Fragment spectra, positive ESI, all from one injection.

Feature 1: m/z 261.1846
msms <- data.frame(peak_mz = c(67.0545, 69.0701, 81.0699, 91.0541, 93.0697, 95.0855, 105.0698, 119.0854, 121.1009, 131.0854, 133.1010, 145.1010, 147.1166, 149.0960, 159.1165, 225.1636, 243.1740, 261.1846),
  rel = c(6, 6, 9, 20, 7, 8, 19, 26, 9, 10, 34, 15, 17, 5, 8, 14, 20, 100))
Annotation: Composition C17H25O2+; not identified further. (p = 0.99). tR 4.1 min.
Peaks: 261.1846 = precursor; 243.1740 = C17H23O+ (H2O lost); 225.1636 = C17H21+ (2 H2O lost); 159.1165 = C12H15+; 149.0960 = C10H13O+; 147.1166 = C11H15+; 145.1010 = C11H13+; 131.0854 = C10H11+; 119.0854 = C9H11+; 105.0698 = C8H9+; 95.0855 = C7H11+; 93.0697 = C7H9+; 91.0541 = C7H7+; 81.0699 = C6H9+; 69.0701 = C5H9+; 67.0545 = C5H7+

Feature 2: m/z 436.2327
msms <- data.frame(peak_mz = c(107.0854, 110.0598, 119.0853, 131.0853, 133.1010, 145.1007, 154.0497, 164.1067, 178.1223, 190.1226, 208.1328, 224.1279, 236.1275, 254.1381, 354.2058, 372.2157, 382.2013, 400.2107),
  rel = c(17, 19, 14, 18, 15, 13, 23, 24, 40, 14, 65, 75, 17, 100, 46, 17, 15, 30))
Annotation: Composition C23H34NO7+; not identified further. (p = 0.98). tR 4.2 min.
Peaks: 400.2107 = C23H30NO5+ (2 H2O lost); 382.2013 = C23H28NO4+ (3 H2O lost); 372.2157 = C22H30NO4+ (CH2O2 + H2O lost); 354.2058 = C22H28NO3+ (CH6O4 lost); 254.1381 = C13H20NO4+; 236.1275 = C13H18NO3+; 224.1279 = C12H18NO3+; 208.1328 = C12H18NO2+; 190.1226 = C12H16NO+; 178.1223 = C11H16NO+; 164.1067 = C10H14NO+; 154.0497 = C7H8NO3+; 145.1007 = C11H13+; 131.0853 = C10H11+; 119.0853 = C9H11+; 110.0598 = C6H8NO+; 107.0854 = C8H11+

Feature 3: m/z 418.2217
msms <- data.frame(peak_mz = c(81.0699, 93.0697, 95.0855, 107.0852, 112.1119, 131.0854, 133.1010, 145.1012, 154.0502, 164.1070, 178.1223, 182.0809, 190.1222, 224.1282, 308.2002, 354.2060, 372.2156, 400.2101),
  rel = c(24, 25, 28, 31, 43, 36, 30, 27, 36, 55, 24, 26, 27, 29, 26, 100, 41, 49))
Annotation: Composition C23H32NO6+; not identified further. (p = 1.00). tR 4.2 min.
Peaks: 400.2101 = C23H30NO5+ (H2O lost); 372.2156 = C22H30NO4+ (CH2O2 lost); 354.2060 = C22H28NO3+ (CH2O2 + H2O lost); 308.2002 = C21H26NO+; 224.1282 = C12H18NO3+; 190.1222 = C12H16NO+; 182.0809 = C9H12NO3+; 178.1223 = C11H16NO+; 164.1070 = C10H14NO+; 154.0502 = C7H8NO3+; 145.1012 = C11H13+; 131.0854 = C10H11+; 112.1119 = C7H14N+; 107.0852 = C8H11+; 95.0855 = C7H11+; 93.0697 = C7H9+; 81.0699 = C6H9+

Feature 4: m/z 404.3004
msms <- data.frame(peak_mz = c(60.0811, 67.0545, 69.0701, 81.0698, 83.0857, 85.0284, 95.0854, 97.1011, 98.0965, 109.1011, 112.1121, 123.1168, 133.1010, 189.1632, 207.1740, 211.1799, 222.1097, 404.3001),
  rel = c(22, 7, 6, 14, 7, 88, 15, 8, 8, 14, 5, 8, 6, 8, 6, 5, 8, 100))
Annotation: acylcarnitine; CAR 14:0;O2; C21H41NO6; [M+H]+. The places of the oxygens and of any double bond are not determined. tR 4.2 min.
Peaks: 404.3001 = precursor; 207.1740 = C14H23O+; 189.1632 = C14H21+; 112.1121 = C7H14N+; 109.1011 = C8H13+; 98.0965 = C6H12N+; 97.1011 = C7H13+; 95.0854 = C7H11+; 85.0284 = C4H5O2+; 83.0857 = C6H11+; 81.0698 = C6H9+; 69.0701 = C5H9+; 67.0545 = C5H7+; 60.0811 = C3H10N+

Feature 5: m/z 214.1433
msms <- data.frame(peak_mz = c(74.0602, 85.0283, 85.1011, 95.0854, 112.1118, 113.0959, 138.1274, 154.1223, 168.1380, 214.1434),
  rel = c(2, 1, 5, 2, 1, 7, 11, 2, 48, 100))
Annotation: Composition C11H20NO3+; not identified further. (p = 1.00). tR 4.3 min.
Peaks: 214.1434 = precursor; 168.1380 = C10H18NO+ (CH2O2 lost); 138.1274 = C9H16N+ (C2H4O3 lost); 113.0959 = C7H13O+; 85.1011 = C6H13+

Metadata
Source given for the study: environmental samples
Mass spectrometer: Q Exactive
Study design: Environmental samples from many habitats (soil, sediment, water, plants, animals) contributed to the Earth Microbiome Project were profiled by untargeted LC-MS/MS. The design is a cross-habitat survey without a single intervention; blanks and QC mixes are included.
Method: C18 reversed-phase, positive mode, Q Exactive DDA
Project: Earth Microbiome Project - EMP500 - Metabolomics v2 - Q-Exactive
